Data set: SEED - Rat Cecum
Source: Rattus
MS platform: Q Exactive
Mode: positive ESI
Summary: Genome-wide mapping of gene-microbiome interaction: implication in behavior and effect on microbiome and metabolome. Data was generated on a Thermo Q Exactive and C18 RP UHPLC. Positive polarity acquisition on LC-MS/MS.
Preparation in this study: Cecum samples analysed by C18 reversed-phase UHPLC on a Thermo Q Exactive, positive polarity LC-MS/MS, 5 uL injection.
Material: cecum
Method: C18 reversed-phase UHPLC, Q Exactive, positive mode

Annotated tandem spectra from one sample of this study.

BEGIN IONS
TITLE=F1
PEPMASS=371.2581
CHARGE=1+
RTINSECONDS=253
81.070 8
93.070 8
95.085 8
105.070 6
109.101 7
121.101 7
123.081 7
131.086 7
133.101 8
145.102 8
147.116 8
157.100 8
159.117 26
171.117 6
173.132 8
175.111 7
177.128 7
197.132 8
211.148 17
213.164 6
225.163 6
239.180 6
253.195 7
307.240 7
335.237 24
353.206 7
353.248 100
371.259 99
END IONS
Composition C24H35O3+; not identified further. Likely class: Steroids and steroid derivatives. Confidence 1.00.
Peak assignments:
- 371.259 C24H35O3+ precursor
- 353.248 C24H33O2+ (H2O lost)
- 335.237 C24H31O+ (2 H2O lost)
- 253.195 C19H25+
- 239.180 C18H23+
- 225.163 C17H21+
- 213.164 C16H21+
- 211.148 C16H19+
- 197.132 C15H17+
- 177.128 C12H17O+
- 175.111 C12H15O+
- 173.132 C13H17+
- 171.117 C13H15+
- 159.117 C12H15+
- 157.100 C12H13+
- 147.116 C11H15+
- 145.102 C11H13+
- 133.101 C10H13+
- 131.086 C10H11+
- 123.081 C8H11O+
- 121.101 C9H13+
- 109.101 C8H13+
- 105.070 C8H9+
- 95.085 C7H11+
- 93.070 C7H9+
- 81.070 C6H9+

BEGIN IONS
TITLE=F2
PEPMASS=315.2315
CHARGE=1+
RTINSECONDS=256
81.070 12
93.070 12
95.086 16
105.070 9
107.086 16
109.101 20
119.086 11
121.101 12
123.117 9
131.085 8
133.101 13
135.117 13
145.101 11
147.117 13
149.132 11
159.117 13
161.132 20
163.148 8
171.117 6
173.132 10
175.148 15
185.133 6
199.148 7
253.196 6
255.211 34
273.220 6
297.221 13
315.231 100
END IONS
Composition C21H31O2+; not identified further. Confidence 1.00.
Peak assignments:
- 315.231 C21H31O2+ precursor
- 297.221 C21H29O+ (H2O lost)
- 273.220 C19H29O+ (C2H2O lost)
- 255.211 C19H27+ (C2H4O2 lost)
- 253.196 C19H25+ (C2H6O2 lost)
- 199.148 C15H19+
- 185.133 C14H17+
- 175.148 C13H19+
- 173.132 C13H17+
- 171.117 C13H15+
- 163.148 C12H19+
- 161.132 C12H17+
- 159.117 C12H15+
- 149.132 C11H17+
- 147.117 C11H15+
- 145.101 C11H13+
- 135.117 C10H15+
- 133.101 C10H13+
- 131.085 C10H11+
- 123.117 C9H15+
- 121.101 C9H13+
- 119.086 C9H11+
- 109.101 C8H13+
- 107.086 C8H11+
- 105.070 C8H9+
- 95.086 C7H11+
- 93.070 C7H9+
- 81.070 C6H9+

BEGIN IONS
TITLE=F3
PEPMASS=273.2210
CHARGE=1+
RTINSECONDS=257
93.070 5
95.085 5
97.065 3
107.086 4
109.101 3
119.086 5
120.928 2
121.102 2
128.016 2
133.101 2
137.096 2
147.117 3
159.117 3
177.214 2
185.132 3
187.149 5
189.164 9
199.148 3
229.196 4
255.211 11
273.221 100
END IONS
Composition C19H29O+; not identified further. Confidence 1.00.
Peak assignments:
- 273.221 C19H29O+ precursor
- 255.211 C19H27+ (H2O lost)
- 199.148 C15H19+ (C4H10O lost)
- 189.164 C14H21+ (C5H8O lost)
- 187.149 C14H19+ (C5H10O lost)
- 185.132 C14H17+ (C5H12O lost)
- 159.117 C12H15+
- 147.117 C11H15+
- 137.096 C9H13O+
- 133.101 C10H13+
- 121.102 C9H13+
- 119.086 C9H11+
- 109.101 C8H13+
- 107.086 C8H11+
- 97.065 C6H9O+
- 95.085 C7H11+
- 93.070 C7H9+

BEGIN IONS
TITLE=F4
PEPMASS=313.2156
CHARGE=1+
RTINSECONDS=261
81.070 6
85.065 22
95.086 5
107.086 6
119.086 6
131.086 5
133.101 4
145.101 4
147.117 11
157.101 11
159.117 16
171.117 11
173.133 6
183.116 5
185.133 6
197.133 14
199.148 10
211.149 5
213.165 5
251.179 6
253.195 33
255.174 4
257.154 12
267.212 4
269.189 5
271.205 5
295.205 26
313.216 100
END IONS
Composition C21H29O2+; not identified further. Confidence 1.00.
Possible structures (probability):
- dydrogesterone, CC(=O)C1CCC2C3C=CC4=CC(=O)CCC4(C)C3CCC12C as [M+H]+ 0.10
- 11alpha,12alpha-Epoxy-5beta-pregnane-3,20-dione, CC(=O)C1CCC2C3CCC4CC(=O)CCC4(C)C3C3OC3C12C as [M+H-H2O]+ 0.07
- CC(=O)C1CCC2C3=CCC4CC(=O)CCC4(C)C3CC(O)C12C as [M+H-H2O]+ (in silico) 0.03
- none of these 0.80
Peak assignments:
- 313.216 C21H29O2+ precursor
- 295.205 C21H27O+ (H2O lost)
- 271.205 C19H27O+ (C2H2O lost)
- 269.189 C19H25O+ (C2H4O lost)
- 257.154 C17H21O2+ (C4H8 lost)
- 255.174 C18H23O+ (C3H6O lost)
- 253.195 C19H25+ (C2H4O2 lost)
- 251.179 C19H23+ (C2H6O2 lost)
- 211.149 C16H19+
- 199.148 C15H19+
- 197.133 C15H17+
- 185.133 C14H17+
- 183.116 C14H15+
- 173.133 C13H17+
- 171.117 C13H15+
- 159.117 C12H15+
- 157.101 C12H13+
- 147.117 C11H15+
- 145.101 C11H13+
- 133.101 C10H13+
- 131.086 C10H11+
- 119.086 C9H11+
- 107.086 C8H11+
- 95.086 C7H11+
- 85.065 C5H9O+
- 81.070 C6H9+

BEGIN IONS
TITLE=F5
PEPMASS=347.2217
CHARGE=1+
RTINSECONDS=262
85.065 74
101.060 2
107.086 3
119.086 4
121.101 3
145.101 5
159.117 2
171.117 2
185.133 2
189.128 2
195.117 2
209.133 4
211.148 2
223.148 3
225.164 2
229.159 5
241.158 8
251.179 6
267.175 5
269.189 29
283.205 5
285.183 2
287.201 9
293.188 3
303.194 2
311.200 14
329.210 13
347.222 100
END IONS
Composition C21H31O4+; not identified further. Likely class: Steroids and steroid derivatives. Confidence 1.00.
Peak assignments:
- 347.222 C21H31O4+ precursor
- 329.210 C21H29O3+ (H2O lost)
- 311.200 C21H27O2+ (2 H2O lost)
- 287.201 C19H27O2+ (C2H4O2 lost)
- 283.205 C20H27O+ (CH2O2 + H2O lost)
- 269.189 C19H25O+ (C2H6O3 lost)
- 267.175 C19H23O+ (C2H8O3 lost)
- 251.179 C19H23+ (C2H8O4 lost)
- 241.158 C17H21O+
- 229.159 C16H21O+
- 145.101 C11H13+
- 119.086 C9H11+
- 107.086 C8H11+
- 85.065 C5H9O+

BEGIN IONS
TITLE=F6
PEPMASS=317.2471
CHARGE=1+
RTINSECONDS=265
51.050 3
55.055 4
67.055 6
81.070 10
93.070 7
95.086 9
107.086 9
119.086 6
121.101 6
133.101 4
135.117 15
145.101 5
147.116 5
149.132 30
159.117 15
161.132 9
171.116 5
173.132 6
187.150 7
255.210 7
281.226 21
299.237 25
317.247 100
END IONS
Composition C21H33O2+; not identified further. Likely class: Steroids and steroid derivatives. Confidence 1.00.
Possible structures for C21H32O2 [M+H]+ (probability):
- CC(=O)C1=CCC2C3CCC4CC(O)CCC4(C)C3CCC12C 0.23
- CC(=O)C1CC(=O)C2C3CCC4CCCCC4(C)C3CCC12C 0.03
- none of these 0.74
Peak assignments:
- 317.247 C21H33O2+ precursor
- 299.237 C21H31O+ (H2O lost)
- 281.226 C21H29+ (2 H2O lost)
- 255.210 C19H27+ (C2H6O2 lost)
- 173.132 C13H17+
- 171.116 C13H15+
- 161.132 C12H17+
- 159.117 C12H15+
- 149.132 C11H17+
- 147.116 C11H15+
- 145.101 C11H13+
- 135.117 C10H15+
- 133.101 C10H13+
- 121.101 C9H13+
- 119.086 C9H11+
- 107.086 C8H11+
- 95.086 C7H11+
- 93.070 C7H9+
- 81.070 C6H9+
- 67.055 C5H7+
- 55.055 C4H7+

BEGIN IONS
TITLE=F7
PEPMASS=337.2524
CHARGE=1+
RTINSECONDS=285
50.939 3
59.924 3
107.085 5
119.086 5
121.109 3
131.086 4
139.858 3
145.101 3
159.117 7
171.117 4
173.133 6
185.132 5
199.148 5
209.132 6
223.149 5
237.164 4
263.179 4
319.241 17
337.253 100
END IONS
Composition C24H33O+; not identified further. Confidence 0.96.
Possible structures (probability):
- C#CC1(O)CCC2C3CC=C4C=C(C)CCC4C3C(O)(CC)CC21CC as [M+H-H2O]+ 0.13
- C=C1C(=CC=C2CCCC3(C)C(CCC(C)(C)O)=CCC23)CC(O)CC1O as [M+H-2H2O]+ 0.04
- none of these 0.83
Peak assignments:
- 337.253 C24H33O+ precursor
- 319.241 C24H31+ (H2O lost)
- 263.179 C20H23+ (C4H10O lost)
- 237.164 C18H21+
- 209.132 C16H17+
- 199.148 C15H19+
- 185.132 C14H17+
- 173.133 C13H17+
- 171.117 C13H15+
- 159.117 C12H15+
- 145.101 C11H13+
- 131.086 C10H11+
- 119.086 C9H11+
- 107.085 C8H11+

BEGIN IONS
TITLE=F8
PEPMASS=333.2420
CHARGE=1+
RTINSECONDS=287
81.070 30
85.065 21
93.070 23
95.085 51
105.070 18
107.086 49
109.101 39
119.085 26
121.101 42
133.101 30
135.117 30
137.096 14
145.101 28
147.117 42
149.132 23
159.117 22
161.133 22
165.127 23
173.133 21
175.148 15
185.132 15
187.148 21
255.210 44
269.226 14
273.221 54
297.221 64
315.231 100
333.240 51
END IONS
Unknown.

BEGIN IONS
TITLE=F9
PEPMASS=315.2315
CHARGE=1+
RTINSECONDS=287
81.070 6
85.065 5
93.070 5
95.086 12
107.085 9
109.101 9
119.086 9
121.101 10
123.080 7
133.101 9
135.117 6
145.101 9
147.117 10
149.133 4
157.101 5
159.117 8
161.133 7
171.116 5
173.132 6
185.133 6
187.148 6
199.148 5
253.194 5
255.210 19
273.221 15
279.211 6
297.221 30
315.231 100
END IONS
Composition C21H31O2+; not identified further. Likely class: Steroids and steroid derivatives. Confidence 1.00.
Peak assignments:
- 315.231 C21H31O2+ precursor
- 297.221 C21H29O+ (H2O lost)
- 279.211 C21H27+ (2 H2O lost)
- 273.221 C19H29O+ (C2H2O lost)
- 255.210 C19H27+ (C2H4O2 lost)
- 253.194 C19H25+ (C2H6O2 lost)
- 199.148 C15H19+
- 187.148 C14H19+
- 185.133 C14H17+
- 173.132 C13H17+
- 171.116 C13H15+
- 161.133 C12H17+
- 159.117 C12H15+
- 157.101 C12H13+
- 149.133 C11H17+
- 147.117 C11H15+
- 145.101 C11H13+
- 135.117 C10H15+
- 133.101 C10H13+
- 123.080 C8H11O+
- 121.101 C9H13+
- 119.086 C9H11+
- 109.101 C8H13+
- 107.085 C8H11+
- 95.086 C7H11+
- 93.070 C7H9+
- 85.065 C5H9O+
- 81.070 C6H9+

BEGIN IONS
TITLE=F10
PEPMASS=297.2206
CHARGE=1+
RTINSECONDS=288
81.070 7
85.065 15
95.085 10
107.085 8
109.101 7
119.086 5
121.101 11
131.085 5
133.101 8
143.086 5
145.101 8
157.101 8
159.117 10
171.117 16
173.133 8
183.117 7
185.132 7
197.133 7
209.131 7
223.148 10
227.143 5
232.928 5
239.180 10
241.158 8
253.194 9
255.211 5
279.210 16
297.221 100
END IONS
Composition C21H29O+; not identified further. Likely class: Steroids and steroid derivatives. Confidence 0.96.
Peak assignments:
- 297.221 C21H29O+ precursor
- 279.210 C21H27+ (H2O lost)
- 255.211 C19H27+ (C2H2O lost)
- 253.194 C19H25+ (C2H4O lost)
- 241.158 C17H21O+ (C4H8 lost)
- 239.180 C18H23+ (C3H6O lost)
- 227.143 C16H19O+ (C5H10 lost)
- 223.148 C17H19+ (C4H10O lost)
- 209.131 C16H17+ (C5H12O lost)
- 197.133 C15H17+
- 185.132 C14H17+
- 183.117 C14H15+
- 173.133 C13H17+
- 171.117 C13H15+
- 159.117 C12H15+
- 157.101 C12H13+
- 145.101 C11H13+
- 143.086 C11H11+
- 133.101 C10H13+
- 131.085 C10H11+
- 121.101 C9H13+
- 119.086 C9H11+
- 109.101 C8H13+
- 107.085 C8H11+
- 95.085 C7H11+
- 85.065 C5H9O+
- 81.070 C6H9+

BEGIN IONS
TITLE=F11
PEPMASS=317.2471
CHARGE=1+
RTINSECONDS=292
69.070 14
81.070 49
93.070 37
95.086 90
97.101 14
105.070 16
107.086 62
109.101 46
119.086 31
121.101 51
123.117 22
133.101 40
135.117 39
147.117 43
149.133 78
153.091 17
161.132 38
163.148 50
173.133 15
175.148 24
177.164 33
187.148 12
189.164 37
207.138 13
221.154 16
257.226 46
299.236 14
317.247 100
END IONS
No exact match. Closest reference: Lithocholic acid, CC(CCC(=O)O)C1CCC2C3CCC4CC(O)CCC4(C)C3CCC12C ([M+H-H2O]+ 359.2945), shifted by -42.0470 (-C3H6). (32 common, 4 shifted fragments) That gives C21H33O2+. The link is tentative.
Peak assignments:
- 317.247 C21H33O2+ precursor
- 207.138 C13H19O2+
- 189.164 C14H21+
- 187.148 C14H19+
- 177.164 C13H21+
- 175.148 C13H19+
- 173.133 C13H17+
- 163.148 C12H19+
- 161.132 C12H17+
- 153.091 C9H13O2+
- 149.133 C11H17+
- 147.117 C11H15+
- 135.117 C10H15+
- 133.101 C10H13+
- 123.117 C9H15+
- 121.101 C9H13+
- 119.086 C9H11+
- 109.101 C8H13+
- 107.086 C8H11+
- 105.070 C8H9+
- 97.101 C7H13+
- 95.086 C7H11+
- 93.070 C7H9+
- 81.070 C6H9+
- 69.070 C5H9+

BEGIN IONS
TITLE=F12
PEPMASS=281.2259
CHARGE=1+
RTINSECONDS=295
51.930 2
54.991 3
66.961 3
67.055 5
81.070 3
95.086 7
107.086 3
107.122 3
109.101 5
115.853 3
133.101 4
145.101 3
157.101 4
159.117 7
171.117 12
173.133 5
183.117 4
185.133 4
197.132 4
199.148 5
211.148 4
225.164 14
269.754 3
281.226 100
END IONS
Composition C21H29+; not identified further. Confidence 0.99.
Peak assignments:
- 281.226 C21H29+ precursor
- 225.164 C17H21+ (C4H8 lost)
- 211.148 C16H19+ (C5H10 lost)
- 199.148 C15H19+ (C6H10 lost)
- 197.132 C15H17+ (C6H12 lost)
- 185.133 C14H17+ (C7H12 lost)
- 183.117 C14H15+ (C7H14 lost)
- 173.133 C13H17+
- 171.117 C13H15+
- 159.117 C12H15+
- 157.101 C12H13+
- 145.101 C11H13+
- 133.101 C10H13+
- 109.101 C8H13+
- 107.086 C8H11+
- 95.086 C7H11+
- 81.070 C6H9+
- 67.055 C5H7+

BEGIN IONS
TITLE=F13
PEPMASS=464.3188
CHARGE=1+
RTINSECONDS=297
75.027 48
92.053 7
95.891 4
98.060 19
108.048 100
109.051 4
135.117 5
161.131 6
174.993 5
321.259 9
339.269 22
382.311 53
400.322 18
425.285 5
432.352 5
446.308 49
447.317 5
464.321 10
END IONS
Tentative composition C27H46NO3S+. Another ion of the same compound would help confirm this. Confidence 0.79.
Peak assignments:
- 464.321 C27H46NO3S+ precursor
- 446.308 C27H44NO2S+ (H2O lost)
- 400.322 C26H42NO2+ (CH4OS lost)
- 382.311 C26H40NO+ (CH6O2S lost)
- 339.269 C24H35O+
- 321.259 C24H33+
- 135.117 C10H15+
- 108.048 C3H10NOS+
- 98.060 C5H8NO+
- 92.053 C3H10NS+
- 75.027 C3H7S+

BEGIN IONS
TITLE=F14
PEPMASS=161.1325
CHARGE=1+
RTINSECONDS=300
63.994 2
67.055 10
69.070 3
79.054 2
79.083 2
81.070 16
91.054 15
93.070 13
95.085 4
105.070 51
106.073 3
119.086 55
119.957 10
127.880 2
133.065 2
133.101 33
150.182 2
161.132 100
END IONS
Composition C12H17+; not identified further. Confidence 0.99.
Peak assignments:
- 161.132 C12H17+ precursor
- 133.101 C10H13+ (C2H4 lost)
- 119.086 C9H11+ (C3H6 lost)
- 105.070 C8H9+ (C4H8 lost)
- 95.085 C7H11+ (C5H6 lost)
- 93.070 C7H9+ (C5H8 lost)
- 91.054 C7H7+ (C5H10 lost)
- 81.070 C6H9+ (C6H8 lost)
- 79.054 C6H7+ (C6H10 lost)
- 69.070 C5H9+ (C7H8 lost)
- 67.055 C5H7+ (C7H10 lost)

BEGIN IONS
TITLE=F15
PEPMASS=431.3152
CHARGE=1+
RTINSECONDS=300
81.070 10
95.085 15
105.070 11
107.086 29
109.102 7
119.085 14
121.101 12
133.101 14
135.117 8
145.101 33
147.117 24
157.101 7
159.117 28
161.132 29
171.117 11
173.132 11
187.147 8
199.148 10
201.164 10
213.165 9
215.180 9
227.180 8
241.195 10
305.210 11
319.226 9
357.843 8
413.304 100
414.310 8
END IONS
Composition C27H43O4+; not identified further. Likely class: Steroids and steroid derivatives. Confidence 1.00.
Peak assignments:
- 413.304 C27H41O3+ (H2O lost)
- 319.226 C20H31O3+
- 305.210 C19H29O3+
- 241.195 C18H25+
- 227.180 C17H23+
- 215.180 C16H23+
- 213.165 C16H21+
- 201.164 C15H21+
- 199.148 C15H19+
- 173.132 C13H17+
- 171.117 C13H15+
- 161.132 C12H17+
- 159.117 C12H15+
- 157.101 C12H13+
- 147.117 C11H15+
- 145.101 C11H13+
- 135.117 C10H15+
- 133.101 C10H13+
- 121.101 C9H13+
- 119.085 C9H11+
- 109.102 C8H13+
- 107.086 C8H11+
- 105.070 C8H9+
- 95.085 C7H11+
- 81.070 C6H9+

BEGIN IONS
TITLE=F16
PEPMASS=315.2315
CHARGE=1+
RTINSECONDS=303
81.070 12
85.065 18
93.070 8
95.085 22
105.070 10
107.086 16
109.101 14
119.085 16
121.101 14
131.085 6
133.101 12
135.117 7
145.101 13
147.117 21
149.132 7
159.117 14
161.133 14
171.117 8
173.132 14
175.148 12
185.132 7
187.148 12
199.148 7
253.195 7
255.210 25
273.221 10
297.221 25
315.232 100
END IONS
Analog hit: pregnenolone | CC(=O)C1CCC2C3CC=C4CC(O)CCC4(C)C3CCC12C | [M+H-H2O]+ | delta +15.9949 | +O. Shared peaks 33, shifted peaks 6. That gives C21H31O2+. Reads as an extra oxygen (hydroxylated or oxidized form). Treat the relationship as a lead only.
Peak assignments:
- 315.232 C21H31O2+ precursor
- 297.221 C21H29O+ (H2O lost)
- 273.221 C19H29O+ (C2H2O lost)
- 255.210 C19H27+ (C2H4O2 lost)
- 199.148 C15H19+
- 187.148 C14H19+
- 185.132 C14H17+
- 175.148 C13H19+
- 173.132 C13H17+
- 171.117 C13H15+
- 161.133 C12H17+
- 159.117 C12H15+
- 149.132 C11H17+
- 147.117 C11H15+
- 145.101 C11H13+
- 135.117 C10H15+
- 133.101 C10H13+
- 131.085 C10H11+
- 121.101 C9H13+
- 119.085 C9H11+
- 109.101 C8H13+
- 107.086 C8H11+
- 105.070 C8H9+
- 95.085 C7H11+
- 93.070 C7H9+
- 85.065 C5H9O+
- 81.070 C6H9+

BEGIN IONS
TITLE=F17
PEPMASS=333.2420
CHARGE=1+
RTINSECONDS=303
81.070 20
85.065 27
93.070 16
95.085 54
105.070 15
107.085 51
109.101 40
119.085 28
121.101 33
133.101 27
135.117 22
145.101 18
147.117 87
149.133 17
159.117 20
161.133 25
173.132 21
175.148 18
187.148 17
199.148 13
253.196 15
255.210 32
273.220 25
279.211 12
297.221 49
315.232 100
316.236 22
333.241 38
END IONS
Composition C21H33O3+; not identified further. Confidence 1.00.
Peak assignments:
- 333.241 C21H33O3+ precursor
- 315.232 C21H31O2+ (H2O lost)
- 297.221 C21H29O+ (2 H2O lost)
- 279.211 C21H27+ (3 H2O lost)
- 273.220 C19H29O+ (C2H4O2 lost)
- 255.210 C19H27+ (C2H6O3 lost)
- 253.196 C19H25+ (C2H8O3 lost)
- 199.148 C15H19+
- 187.148 C14H19+
- 175.148 C13H19+
- 173.132 C13H17+
- 161.133 C12H17+
- 159.117 C12H15+
- 149.133 C11H17+
- 147.117 C11H15+
- 145.101 C11H13+
- 135.117 C10H15+
- 133.101 C10H13+
- 121.101 C9H13+
- 119.085 C9H11+
- 109.101 C8H13+
- 107.085 C8H11+
- 105.070 C8H9+
- 95.085 C7H11+
- 93.070 C7H9+
- 85.065 C5H9O+
- 81.070 C6H9+

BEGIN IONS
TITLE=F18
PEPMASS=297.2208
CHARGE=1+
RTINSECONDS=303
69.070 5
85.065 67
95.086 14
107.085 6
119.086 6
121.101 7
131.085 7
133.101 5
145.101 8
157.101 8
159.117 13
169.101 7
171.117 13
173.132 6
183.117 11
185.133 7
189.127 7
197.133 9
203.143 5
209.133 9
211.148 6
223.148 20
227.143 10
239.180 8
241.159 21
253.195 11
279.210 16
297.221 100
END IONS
Composition C21H29O+; not identified further. Likely class: Steroids and steroid derivatives. Confidence 0.96.
Peak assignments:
- 297.221 C21H29O+ precursor
- 279.210 C21H27+ (H2O lost)
- 253.195 C19H25+ (C2H4O lost)
- 241.159 C17H21O+ (C4H8 lost)
- 239.180 C18H23+ (C3H6O lost)
- 227.143 C16H19O+ (C5H10 lost)
- 223.148 C17H19+ (C4H10O lost)
- 211.148 C16H19+ (C5H10O lost)
- 209.133 C16H17+ (C5H12O lost)
- 203.143 C14H19O+ (C7H10 lost)
- 197.133 C15H17+
- 189.127 C13H17O+
- 185.133 C14H17+
- 183.117 C14H15+
- 173.132 C13H17+
- 171.117 C13H15+
- 169.101 C13H13+
- 159.117 C12H15+
- 157.101 C12H13+
- 145.101 C11H13+
- 133.101 C10H13+
- 131.085 C10H11+
- 121.101 C9H13+
- 119.086 C9H11+
- 107.085 C8H11+
- 95.086 C7H11+
- 85.065 C5H9O+
- 69.070 C5H9+

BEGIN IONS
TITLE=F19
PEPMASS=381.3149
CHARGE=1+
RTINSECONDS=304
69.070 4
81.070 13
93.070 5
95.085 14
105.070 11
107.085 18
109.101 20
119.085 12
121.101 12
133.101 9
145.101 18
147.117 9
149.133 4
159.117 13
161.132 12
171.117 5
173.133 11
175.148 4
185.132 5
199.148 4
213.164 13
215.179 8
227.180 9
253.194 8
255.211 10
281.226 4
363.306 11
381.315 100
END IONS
Composition C27H41O+; not identified further. Likely class: Steroids and steroid derivatives. Possibly formed in the source. Confidence 1.00.
Peak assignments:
- 381.315 C27H41O+ precursor
- 281.226 C21H29+
- 255.211 C19H27+
- 227.180 C17H23+
- 215.179 C16H23+
- 213.164 C16H21+
- 199.148 C15H19+
- 185.132 C14H17+
- 175.148 C13H19+
- 173.133 C13H17+
- 171.117 C13H15+
- 161.132 C12H17+
- 159.117 C12H15+
- 149.133 C11H17+
- 147.117 C11H15+
- 145.101 C11H13+
- 133.101 C10H13+
- 121.101 C9H13+
- 119.085 C9H11+
- 109.101 C8H13+
- 107.085 C8H11+
- 105.070 C8H9+
- 95.085 C7H11+
- 93.070 C7H9+
- 81.070 C6H9+
- 69.070 C5H9+

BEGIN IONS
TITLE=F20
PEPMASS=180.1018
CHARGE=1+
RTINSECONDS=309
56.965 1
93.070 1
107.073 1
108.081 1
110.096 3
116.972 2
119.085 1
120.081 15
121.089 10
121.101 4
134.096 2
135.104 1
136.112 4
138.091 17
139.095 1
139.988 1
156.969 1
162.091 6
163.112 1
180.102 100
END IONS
Composition C10H14NO2+; not identified further. Confidence 0.99.
Peak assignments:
- 180.102 C10H14NO2+ precursor
- 162.091 C10H12NO+ (H2O lost)
- 138.091 C8H12NO+ (C2H2O lost)
- 136.112 C9H14N+ (CO2 lost)
- 134.096 C9H12N+ (CH2O2 lost)
- 121.101 C9H13+ (CHNO2 lost)
- 121.089 C8H11N+•
- 120.081 C8H10N+ (C2H4O2 lost)
- 119.085 C9H11+ (CH3NO2 lost)
- 110.096 C7H12N+ (C3H2O2 lost)
- 93.070 C7H9+ (C3H5NO2 lost)

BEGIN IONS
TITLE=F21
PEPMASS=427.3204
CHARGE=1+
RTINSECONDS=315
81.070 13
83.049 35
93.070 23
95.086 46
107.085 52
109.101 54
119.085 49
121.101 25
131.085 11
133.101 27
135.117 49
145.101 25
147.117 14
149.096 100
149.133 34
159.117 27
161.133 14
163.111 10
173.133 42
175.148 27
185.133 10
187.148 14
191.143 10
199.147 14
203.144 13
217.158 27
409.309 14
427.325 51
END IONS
No annotation.

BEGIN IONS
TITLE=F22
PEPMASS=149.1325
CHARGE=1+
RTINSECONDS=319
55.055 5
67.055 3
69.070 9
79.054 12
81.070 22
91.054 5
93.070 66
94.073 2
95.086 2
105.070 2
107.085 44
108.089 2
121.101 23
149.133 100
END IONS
Composition C11H17+; not identified further. Confidence 1.00.
Peak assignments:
- 149.133 C11H17+ precursor
- 121.101 C9H13+ (C2H4 lost)
- 107.085 C8H11+ (C3H6 lost)
- 93.070 C7H9+ (C4H8 lost)
- 91.054 C7H7+ (C4H10 lost)
- 81.070 C6H9+ (C5H8 lost)
- 79.054 C6H7+ (C5H10 lost)
- 69.070 C5H9+ (C6H8 lost)
- 67.055 C5H7+ (C6H10 lost)
- 55.055 C4H7+ (C7H10 lost)
